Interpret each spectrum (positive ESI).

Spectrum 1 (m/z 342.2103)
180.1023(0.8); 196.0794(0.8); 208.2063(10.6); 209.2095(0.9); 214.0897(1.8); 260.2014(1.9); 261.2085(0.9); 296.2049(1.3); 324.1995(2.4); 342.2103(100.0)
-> Best formula C18H31NO3S as [M+H]+; not identified further. Retention time: 5.1 min.
Assigned peaks: 180.1023 = C10H14NO2+; 196.0794 = C10H14NOS+; 208.2063 = C14H26N+; 214.0897 = C10H16NO2S+; 260.2014 = C17H26NO+ (loss of CH6O2S); 296.2049 = C17H30NOS+ (loss of CH2O2); 324.1995 = C18H30NO2S+ (loss of H2O); 342.2103 = C18H32NO3S+ precursor

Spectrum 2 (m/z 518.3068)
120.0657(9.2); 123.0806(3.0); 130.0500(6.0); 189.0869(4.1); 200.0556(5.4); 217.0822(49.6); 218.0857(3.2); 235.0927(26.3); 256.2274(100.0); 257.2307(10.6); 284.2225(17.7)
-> Ion C24H44N3O9+, likely [M+H]+ of C24H43N3O9; structure open. (p = 0.98). Retention time: 5.5 min.
Assigned peaks: 120.0657 = C4H10NO3+; 130.0500 = C5H8NO3+; 189.0869 = C7H13N2O4+; 200.0556 = C8H10NO5+; 217.0822 = C8H13N2O5+; 235.0927 = C8H15N2O6+; 256.2274 = C15H30NO2+; 284.2225 = C16H30NO3+
Ranked candidates for C24H43N3O9 [M+H]+: 0.07 CCCCCCCC(O)CC(=O)NC(C(=O)NC(CC(=O)O)C(=O)NC(C(=O)O)C(C)O)C(C)CC (in silico); 0.03 CCCCCCCC(O)CC(=O)NC(CC(C)C)C(=O)NC(CC(=O)O)C(=O)NC(C(=O)O)C(C)O (in silico); 0.90 other

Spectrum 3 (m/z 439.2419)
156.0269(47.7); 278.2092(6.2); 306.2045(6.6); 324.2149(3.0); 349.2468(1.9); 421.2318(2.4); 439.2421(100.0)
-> Ion C20H36N2NaO7+, likely [M+Na]+ of C20H36N2O7; structure open. Likely class: Carboxylic acids and derivatives. (p = 1.00). Retention time: 5.5 min.
Assigned peaks: 156.0269 = C4H7NNaO4+; 278.2092 = C15H29NNaO2+; 306.2045 = C16H29NNaO3+; 324.2149 = C16H31NNaO4+; 421.2318 = C20H34N2NaO6+ (loss of H2O); 439.2421 = C20H36N2NaO7+ precursor
Ranked candidates for C20H36N2O7 [M+Na]+: 0.06 CCCCCCCC(O)CC(=O)NC(CC(C)C)C(=O)NC(CC(=O)O)C(=O)O (in silico); 0.05 CCCCCCCC(O)CC(=O)NC(C(=O)NC(CC(=O)O)C(=O)O)C(C)CC (in silico); 0.89 other

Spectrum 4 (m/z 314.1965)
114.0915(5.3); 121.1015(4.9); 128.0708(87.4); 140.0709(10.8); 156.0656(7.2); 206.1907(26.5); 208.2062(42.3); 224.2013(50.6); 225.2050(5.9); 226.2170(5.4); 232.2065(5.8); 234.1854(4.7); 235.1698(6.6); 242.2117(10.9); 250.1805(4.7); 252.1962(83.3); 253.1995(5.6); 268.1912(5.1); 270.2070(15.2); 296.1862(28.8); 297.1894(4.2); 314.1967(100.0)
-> Composition C16H28NO5+; not identified further. (p = 0.99). Retention time: 5.7 min.
Assigned peaks: 114.0915 = C6H12NO+; 121.1015 = C9H13+; 128.0708 = C6H10NO2+; 140.0709 = C7H10NO2+; 156.0656 = C7H10NO3+; 206.1907 = C14H24N+; 208.2062 = C14H26N+; 224.2013 = C14H26NO+ (loss of C2H2O4); 226.2170 = C14H28NO+ (loss of C2O4); 234.1854 = C15H24NO+ (loss of CH4O4); 235.1698 = C15H23O2+ (loss of CH5NO3); 242.2117 = C14H28NO2+ (loss of C2O3); 250.1805 = C15H24NO2+ (loss of CH2O2 + H2O); 252.1962 = C15H26NO2+ (loss of CH2O3); 268.1912 = C15H26NO3+ (loss of CH2O2); 270.2070 = C15H28NO3+ (loss of CO2); 296.1862 = C16H26NO4+ (loss of H2O); 314.1967 = C16H28NO5+ precursor

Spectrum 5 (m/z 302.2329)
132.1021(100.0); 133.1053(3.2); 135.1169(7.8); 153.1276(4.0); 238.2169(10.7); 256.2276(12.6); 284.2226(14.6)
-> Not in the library, but it fragments like 3-hydroxydecanoyl alanine (CCCCCCCC(O)CC(=O)NC(C)C(=O)O) offset by +42.0470 = +C3H6. Likely C16H31NO4, observed as [M+H]+. Treat the relationship as a lead only. Retention time: 6.0 min.
Assigned peaks: 132.1021 = C6H14NO2+; 135.1169 = C10H15+; 153.1276 = C10H17O+; 238.2169 = C15H28NO+ (loss of CH2O2 + H2O); 256.2276 = C15H30NO2+ (loss of CH2O2); 284.2226 = C16H30NO3+ (loss of H2O)

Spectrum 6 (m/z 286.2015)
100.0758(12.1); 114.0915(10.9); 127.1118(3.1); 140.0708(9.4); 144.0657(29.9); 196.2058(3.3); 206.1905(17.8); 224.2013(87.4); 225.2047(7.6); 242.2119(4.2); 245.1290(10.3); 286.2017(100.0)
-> Composition C15H28NO4+; not identified further. (p = 1.00). Retention time: 6.0 min.
Assigned peaks: 100.0758 = C5H10NO+; 114.0915 = C6H12NO+; 140.0708 = C7H10NO2+; 144.0657 = C6H10NO3+; 206.1905 = C14H24N+ (loss of CH4O4); 224.2013 = C14H26NO+ (loss of CH2O3); 242.2119 = C14H28NO2+ (loss of CO2); 286.2017 = C15H28NO4+ precursor

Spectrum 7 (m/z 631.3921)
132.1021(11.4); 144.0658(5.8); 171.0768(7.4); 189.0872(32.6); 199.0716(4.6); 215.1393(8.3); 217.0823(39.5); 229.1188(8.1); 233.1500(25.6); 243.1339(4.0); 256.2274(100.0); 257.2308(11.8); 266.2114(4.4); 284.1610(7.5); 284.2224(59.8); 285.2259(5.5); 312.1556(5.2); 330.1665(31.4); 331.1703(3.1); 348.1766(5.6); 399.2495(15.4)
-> Ion C30H55N4O10+, likely [M+H]+ of C30H54N4O10; structure open. (p = 0.99). Retention time: 6.1 min.
Assigned peaks: 132.1021 = C6H14NO2+; 144.0658 = C6H10NO3+; 171.0768 = C7H11N2O3+; 189.0872 = C7H13N2O4+; 199.0716 = C8H11N2O4+; 215.1393 = C10H19N2O3+; 217.0823 = C8H13N2O5+; 229.1188 = C10H17N2O4+; 233.1500 = C10H21N2O4+; 256.2274 = C15H30NO2+; 266.2114 = C16H28NO2+; 284.1610 = C13H22N3O4+; 284.2224 = C16H30NO3+; 312.1556 = C14H22N3O5+; 330.1665 = C14H24N3O6+; 348.1766 = C14H26N3O7+; 399.2495 = C20H35N2O6+

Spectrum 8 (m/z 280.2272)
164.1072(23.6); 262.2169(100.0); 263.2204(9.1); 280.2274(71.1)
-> Ion C17H30NO2+, likely [M+H]+ of C17H29NO2; structure open. (p = 0.78). Retention time: 6.4 min.
Assigned peaks: 164.1072 = C10H14NO+; 262.2169 = C17H28NO+ (loss of H2O); 280.2274 = C17H30NO2+ precursor

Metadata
Sample origin: Pseudomonas sp. GM25
Mass spectrometer: Q Exactive
Run details: medium: R2A; strain: Pseudomonas sp. GM25; material: culture supernatant; method: C18 reverse phase, positive mode, Q Exactive; extract: methanol-water (1:1)
Project: Populus trees 153 microbial isolates
Repository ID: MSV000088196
